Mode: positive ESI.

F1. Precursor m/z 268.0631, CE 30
70.066 4 C4H8N+
72.081 8 C4H10N+
84.081 3
86.990 4 C3H3OS+
91.054 3
105.001 7 C3H5O2S+
110.072 5
118.065 15 C8H8N+
120.081 4
122.071 5
135.026 3
136.972 3
146.027 2
148.023 6 C8H6NS+
149.026 6
161.037 4
164.070 15 C9H10NO2+
176.053 15 C10H10NS+ loss of C2H4O4
204.048 2
206.081 2
221.103 3
222.058 100 C11H12NO2S+ loss of CH2O2
223.062 14
223.119 5
224.091 5 C11H14NO4+ loss of CS
251.102 3
252.087 2
268.063 3 precursor
Likely formula C12H13NO4S ([M+H]+, ion C12H14NO4S+). Likely class: Carboxylic acids and derivatives. RT = 7.3 min.
Candidates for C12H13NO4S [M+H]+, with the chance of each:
- 17% O=C(O)C1CSC(Cc2ccccc2)(C(=O)O)N1 (in silico)
- 3% O=C(O)C1CSC(C(C(=O)O)c2ccccc2)N1
- 80% something else

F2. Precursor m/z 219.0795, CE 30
56.050 7 C3H6N+
60.045 43 C2H6NO+
70.066 10 C4H8N+
72.081 19 C4H10N+
84.045 9 C4H6NO+
84.081 16 C5H10N+
90.055 16 C3H8NO2+
98.060 11 C5H8NO+
100.022 16 C4H6NS+
100.076 8 C5H10NO+
114.037 9 C5H8NS+
114.055 9 C5H8NO2+
128.071 10 C6H10NO2+ loss of C2H5NOS
130.032 9 C5H8NOS+ loss of C3H7NO2
130.086 19 C6H12NO2+ loss of C2H3NOS
146.027 10 C5H8NO2S+ loss of C3H7NO
154.086 8 C8H12NO2+ loss of H3NOS
156.102 8 C8H14NO2+ loss of HNOS
158.027 7 C6H8NO2S+ loss of C2H7NO
160.043 100 C6H10NO2S+ loss of C2H5NO
161.046 7
172.097 15 C8H14NO3+ loss of HNS
175.044 7 C7H11O3S+ loss of CH4N2
200.103 13
200.128 13
201.087 11
202.107 7
219.079 20 precursor
Ion C8H15N2O3S+; neutral C8H14N2O3S, RDBE 3; structure open. RT = 7.4 min

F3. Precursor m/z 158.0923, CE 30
70.066 4 C4H8N+ loss of C2H4N2O2
96.081 1
112.087 17 C5H10N3+ loss of CH2O2
113.071 1
113.090 1
115.087 1 C5H11N2O+ loss of HNCO
116.071 1 C5H10NO2+ loss of CH2N2
141.066 2 C6H9N2O2+ loss of NH3
158.092 100 precursor
Composition C6H12N3O2+; not identified further. Likely class: Carboxylic acids and derivatives. RT = 7.4 min

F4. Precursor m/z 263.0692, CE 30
100.022 8 C4H6NS+
105.001 3
146.027 100 C5H8NO2S+
147.030 5
148.023 2
217.064 3
263.069 5 precursor
Likely formula C9H14N2O5S ([M+H]+, ion C9H15N2O5S+). Likely class: Carboxylic acids and derivatives. RT = 7.4 min.
Candidates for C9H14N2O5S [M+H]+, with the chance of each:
- 19% CC(NC(=O)C1(C)NC(C(=O)O)CS1)C(=O)O (in silico)
- 81% something else

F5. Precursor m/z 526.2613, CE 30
70.066 3
86.097 24 C5H12N+
110.072 100 C5H8N3+
111.075 5
136.076 3
138.066 7 C6H8N3O+
156.077 8 C6H10N3O2+
165.054 4 C9H9O3+
166.061 3
169.061 7 C7H9N2O3+
181.108 3
182.081 4 C9H12NO3+
187.071 9 C7H11N2O4+
209.103 17
227.114 93
228.118 8
251.150 5
290.160 5
308.171 6
340.197 3
362.181 4
391.208 7
397.219 6 C17H29N6O5+
409.219 5 C18H29N6O5+
419.203 6 C19H27N6O5+
437.214 8 C19H29N6O6+ loss of C3H7NO2
508.251 7 C22H34N7O7+ loss of H2O
526.261 6 precursor
Likely formula C22H35N7O8 ([M+H]+, ion C22H36N7O8+). Likely class: Polypeptides. RT = 7.5 min.
Candidates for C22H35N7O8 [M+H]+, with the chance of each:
- 14% CCC(C)C(NC(=O)CNC(=O)C(N)CCC(=O)O)C(=O)NC(Cc1cnc[nH]1)C(=O)NC(C)C(=O)O (in silico)
- 8% CC(C)CC(NC(=O)CNC(=O)C(N)CCC(=O)O)C(=O)NC(Cc1cnc[nH]1)C(=O)NC(C)C(=O)O
- 78% something else

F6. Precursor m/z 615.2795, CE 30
70.066 40 C4H8N+
84.081 6 C5H10N+
101.071 2
102.055 2
104.053 3
116.071 2
129.102 13 C6H13N2O+
146.027 12 C5H8NO2S+
150.058 17 C5H12NO2S+
181.097 4 C9H13N2O2+
191.048 5
195.113 4 C10H15N2O2+
200.103 3
209.092 9 C10H13N2O3+
222.124 7 C11H16N3O2+
226.118 3
227.102 4 C10H15N2O4+
240.134 13 C11H18N3O3+
247.111 100
248.114 10
286.139 3
302.080 15
323.171 3
351.166 11
369.176 13 C16H25N4O6+
370.179 2
373.117 4 C14H21N4O6S+
466.229 2
Likely formula C26H42N6O9S ([M+H]+, ion C26H43N6O9S+). Likely class: Polypeptides. RT = 7.5 min.
Candidates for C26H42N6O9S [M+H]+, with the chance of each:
- 21% CSCCC(NC(=O)C1CCCN1C(=O)C(CCC(=O)O)NC(=O)C(CCCCN)NC(=O)C1CCC(=O)N1)C(=O)O (in silico)
- 79% something else

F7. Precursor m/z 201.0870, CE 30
70.066 28 C4H8N+
72.082 28 C4H10N+
84.045 6 C4H6NO+
84.081 10 C5H10N+
86.097 11 C5H12N+
109.076 7 C6H9N2+ loss of C2H4O4
110.060 8 C6H8NO+ loss of C2H5NO3
125.071 8 C6H9N2O+ loss of C2H4O3
129.102 7 C6H13N2O+ loss of C2O3
130.086 7 C6H12NO2+ loss of C2HNO2
132.065 6 C5H10NO3+ loss of C3H3NO
143.045 6 C5H7N2O3+ loss of C3H6O
154.086 5
154.159 11
155.081 63 C7H11N2O2+ loss of CH2O2
155.118 9
156.011 12
156.065 17 C7H10NO3+ loss of CH3NO
156.102 5
183.076 12 C8H11N2O3+ loss of H2O
183.088 6
183.112 6
184.097 7
185.056 21 C7H9N2O4+ loss of CH4
199.053 6
199.071 6
199.107 7
201.087 100 precursor
Composition C8H13N2O4+; not identified further. Likely class: Carboxylic acids and derivatives. RT = 7.5 min

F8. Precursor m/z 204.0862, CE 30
70.066 90 C4H8N+
72.082 27 C4H10N+
84.045 25 C4H6NO+
84.081 37 C5H10N+
101.017 15
116.071 14 C5H10NO2+ loss of C3H4O3
123.044 33 C7H7O2+ loss of CH7NO3
126.055 45 C6H8NO2+ loss of C2H6O3
128.071 29 C6H10NO2+ loss of C2H4O3
129.102 51
130.086 100 C6H12NO2+ loss of C2H2O3
138.055 33 C7H8NO2+ loss of CH6O3
140.071 19 C7H10NO2+ loss of CH2O2 + H2O
140.107 22
141.102 22
144.065 33 C6H10NO3+ loss of C2H4O2
147.044 19
158.081 46 C7H12NO3+ loss of CH2O2
159.055 13
160.043 36
165.054 20
186.087 14
186.112 30
187.071 24
187.108 21
188.038 19
188.070 15
204.087 28 precursor
Composition C8H14NO5+; not identified further. RT = 7.5 min

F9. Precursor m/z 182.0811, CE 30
109.076 2
119.049 12 C8H7O+ loss of CH5NO2
123.044 29 C7H7O2+ loss of C2H5NO
124.048 2
136.076 100 C8H10NO+ loss of CH2O2
137.079 10
147.044 16 C9H7O2+ loss of H2O + NH3
148.047 2
165.055 58 C9H9O3+ loss of NH3
166.058 7
182.081 8 precursor
Tyrosine, C9H11NO3, [M+H]+, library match (level 2). SMILES NC(Cc1ccc(O)cc1)C(=O)O. Compound class: Organic acids and derivatives > Carboxylic acids and derivatives. RT = 7.5 min

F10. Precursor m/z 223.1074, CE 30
72.081 4 C4H10N+
84.081 10 C5H10N+
94.029 5 C5H4NO+
102.055 4
103.039 3
119.049 7 C8H7O+
121.065 2
122.027 5
123.044 16 C7H7O2+
130.086 9 C6H12NO2+ loss of C5H3NO
134.096 5 C9H12N+ loss of C2H3NO3
136.076 98 C8H10NO+ loss of C3H5NO2
137.079 8
146.027 3
147.044 11 C9H7O2+ loss of C2H8N2O
158.081 3
165.054 100 C9H9O3+ loss of C2H6N2
166.058 11
176.092 17
178.086 3
182.081 36 C9H12NO3+ loss of C2H3N
183.084 4
Composition C11H15N2O3+; not identified further. Likely class: Carboxylic acids and derivatives. RT = 7.5 min

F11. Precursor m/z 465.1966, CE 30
70.066 8 C4H8N+
72.081 5 C4H10N+
84.081 5 C5H10N+
86.097 3
110.071 2
116.071 28 C5H10NO2+
129.102 4 C6H13N2O+
136.076 100 C8H10NO+
137.079 9
158.063 3
159.076 8 C6H11N2O3+
165.055 11 C9H9O3+
182.081 13 C9H12NO3+
187.071 10 C7H11N2O4+
279.133 7 C14H19N2O4+
305.112 2
Likely formula C21H28N4O8 ([M+H]+, ion C21H29N4O8+). RT = 7.6 min

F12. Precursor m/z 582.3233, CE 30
70.066 6 C4H8N+
84.081 8 C5H10N+
129.102 100 C6H13N2O+
130.105 6
215.139 24 C10H19N2O3+
216.142 2
240.098 3
240.134 7 C11H18N3O3+
343.233 4
351.166 4
465.245 3
582.324 6 precursor
Likely formula C26H43N7O8 ([M+H]+, ion C26H44N7O8+). Likely class: Polypeptides. RT = 7.6 min.
Candidates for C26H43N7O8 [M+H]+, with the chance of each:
- 21% CC(C)C(NC(=O)C1CCCN1C(=O)C(CCCCN)NC(=O)C(CCC(N)=O)NC(=O)C1CCC(=O)N1)C(=O)O (in silico)
- 79% something else

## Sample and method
Species: Mus musculus gut microbiota
MS platform: Thermo Q Exactive Orbitrap
Study design: Fecal microbiota from mice were cultured anaerobically with 13C-labelled inulin or 13C-cellulose to trace fiber-derived metabolites. The design pairs each mouse sample across the two fibers, and the culture medium was analysed by stable isotope-resolved metabolomics.
This injection: method: HILIC positive mode; time: 24 h; treatment: 13C-cellulose; material: culture medium of fecal microbiota; dose: 4 g/L
Dataset: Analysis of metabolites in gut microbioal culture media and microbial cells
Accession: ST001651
